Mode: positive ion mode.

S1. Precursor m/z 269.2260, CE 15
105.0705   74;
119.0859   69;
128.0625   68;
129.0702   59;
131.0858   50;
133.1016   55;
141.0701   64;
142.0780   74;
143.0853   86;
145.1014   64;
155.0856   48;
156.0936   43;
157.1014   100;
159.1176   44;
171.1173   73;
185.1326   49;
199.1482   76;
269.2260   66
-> Ion formula C20H29+; adduct and structure open. (p = 0.95). It comes off at 77 s.
Assigned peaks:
- 105.0705: C8H9+
- 119.0859: C9H11+
- 128.0625: C10H8+•
- 129.0702: C10H9+
- 131.0858: C10H11+
- 133.1016: C10H13+
- 141.0701: C11H9+
- 142.0780: C11H10+•
- 143.0853: C11H11+
- 145.1014: C11H13+
- 155.0856: C12H11+
- 156.0936: C12H12+•
- 157.1014: C12H13+
- 159.1176: C12H15+
- 171.1173: C13H15+ (C7H14 lost)
- 185.1326: C14H17+ (C6H12 lost)
- 199.1482: C15H19+ (C5H10 lost)
- 269.2260: C20H29+ precursor

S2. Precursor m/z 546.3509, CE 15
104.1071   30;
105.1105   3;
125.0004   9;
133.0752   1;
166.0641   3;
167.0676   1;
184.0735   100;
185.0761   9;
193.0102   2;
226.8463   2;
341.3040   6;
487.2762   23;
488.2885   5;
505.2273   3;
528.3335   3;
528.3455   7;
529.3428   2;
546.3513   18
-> Ion formula C26H54NNaO7P+; adduct and structure open. (p = 0.98). It comes off at 122 s.
Assigned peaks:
- 104.1071: C5H14NO+
- 528.3455: C26H52NNaO6P+ (H2O lost)
- 546.3513: C26H54NNaO7P+ precursor

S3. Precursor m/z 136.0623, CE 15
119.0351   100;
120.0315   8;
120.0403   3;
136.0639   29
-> Ion formula C5H6N5+; adduct and structure open. (p = 0.96). It comes off at 137 s.
Assigned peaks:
- 119.0351: C5H3N4+ (NH3 lost)

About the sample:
Instrument: Waters SYNAPT G2-S
